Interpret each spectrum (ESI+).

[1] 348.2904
79.0546 65 C6H7+
81.0701 99 C6H9+
91.0544 83 C7H7+
93.0700 100 C7H9+
95.0856 87 C7H11+
105.0701 77 C8H9+
107.0857 67 C8H11+
109.1013 42 C8H13+
119.0858 96 C9H11+
121.1013 88 C9H13+
133.1014 86 C10H13+
147.1170 60 C11H15+
171.1169 45 C13H15+
203.1799 81 C15H23+
245.2266 53 C18H29+
269.2272 43 C20H29+
287.2375 62 C20H31O+
348.2903 52 C22H38NO2+ (precursor)
Result: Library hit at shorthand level: NAE 20:4 | C22H37NO2 | [M+H]+. Retention 5.7 min.

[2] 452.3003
81.0702 21 C6H9+
85.0286 100 C4H5O2+
91.0543 27 C7H7+
93.0701 18 C7H9+
95.0857 18 C7H11+
105.0701 25 C8H9+
119.0857 34 C9H11+
121.1011 16 C9H13+
133.1013 25 C10H13+
135.1170 15 C10H15+
141.0548 33 C7H9O3+
147.1169 27 C11H15+
159.1172 18 C12H15+
161.1328 55 C12H17+
171.1173 19 C13H15+
175.1484 39 C13H19+
241.1953 38 C18H25+
259.2060 30 C18H27O+
Result: Likely formula C25H38O6 ([M+NH4]+, ion C25H42NO6+). Confidence 0.99. Retention 5.7 min.

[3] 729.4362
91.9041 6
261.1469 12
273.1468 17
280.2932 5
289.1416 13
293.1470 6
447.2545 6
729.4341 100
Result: Not annotated. Retention 5.7 min.

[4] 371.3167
81.0700 33 C6H9+
83.0856 14 C6H11+
93.0700 11 C7H9+
95.0859 39 C7H11+
97.1013 17 C7H13+
107.0856 9 C8H11+
109.1014 29 C8H13+
119.0854 11 C9H11+
121.1013 21 C9H13+
123.1170 13 C9H15+
131.0857 8 C10H11+
135.1170 24 C10H15+
159.1171 8 C12H15+
299.2743 24 C22H35+
307.3001 41
317.2845 30 C22H37O+
335.2950 100 C22H39O2+
353.3100 11
Result: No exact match. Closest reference: PGE1 alcohol, CCCCCC(O)C=CC1C(O)CC(=O)C1CCCCCCCO ([M+H]+ 341.2686), shifted by +30.0470 (+C2H6). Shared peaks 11, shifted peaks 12. That gives C22H42O4 ([M+H]+). Treat the relationship as a lead only. Retention 5.8 min.

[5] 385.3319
81.0702 23 C6H9+
83.0858 38 C6H11+
85.1015 14 C6H13+
93.0698 11 C7H9+
95.0856 29 C7H11+
97.1013 37 C7H13+
107.0857 15 C8H11+
109.1013 19 C8H13+
111.1170 12 C8H15+
121.1013 20 C9H13+
125.0962 10 C8H13O+
135.1169 18 C10H15+
139.1120 11 C9H15O+
149.1328 13 C11H17+
275.2728 12 C20H35+
293.2842 15 C20H37O+
367.3225 21 C23H43O3+
385.3324 100 C23H45O4+ (precursor)
Result: The ion is C23H45O4+. Confidence 1.00. Retention 5.8 min.

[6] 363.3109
83.0859 2
85.1013 17 C6H13+
89.0599 100
90.9768 26
91.9048 3
97.1011 2
107.0706 7 C4H11O3+
111.1172 2
133.0860 38
151.0967 5 C6H15O4+
158.9643 14
177.1120 4
195.1230 19 C8H19O5+
226.9516 4
253.9493 2
257.2483 2
289.2161 2
363.3059 10
Result: The ion is C20H43O5+. Confidence 1.00. Retention 5.9 min.

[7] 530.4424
81.0703 10 C6H9+
83.0859 5 C6H11+
91.9060 5
95.0857 10 C7H11+
107.0856 7 C8H11+
109.1013 5 C8H13+
149.1332 5 C11H17+
208.1697 11 C13H22NO+
226.1806 26 C13H24NO2+
244.1910 18 C13H26NO3+
262.2010 5 C13H28NO4+
268.1908 5 C15H26NO3+
268.2636 8 C17H34NO+
286.2016 9 C15H28NO4+
476.4106 13 C30H54NO3+
494.4213 42 C30H56NO4+
512.4317 100 C30H58NO5+
530.4434 11 C30H60NO6+ (precursor)
Result: Likely formula C30H59NO6 ([M+H]+, ion C30H60NO6+). Confidence 0.98. Retention 5.9 min.

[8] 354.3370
81.0701 53 C6H9+
83.0858 39 C6H11+
93.0701 11 C7H9+
95.0856 69 C7H11+
97.1013 38 C7H13+
107.0857 14 C8H11+
109.1013 58 C8H13+
111.1169 13 C8H15+
114.0915 12 C6H12NO+
121.1011 20 C9H13+
123.1169 31 C9H15+
133.1013 11 C10H13+
135.1170 23 C10H15+
137.1327 16 C10H17+
149.1327 15 C11H17+
301.2897 25 C22H37+
319.3000 100 C22H39O+
336.3267 30 C22H42NO+
Result: The ion is C22H44NO2+. Confidence 0.96. Retention 5.9 min.

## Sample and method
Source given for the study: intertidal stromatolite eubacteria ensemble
MS platform: Q Exactive
Preparation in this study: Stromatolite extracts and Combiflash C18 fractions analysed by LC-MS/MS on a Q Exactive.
Setting: intertidal pool
Title: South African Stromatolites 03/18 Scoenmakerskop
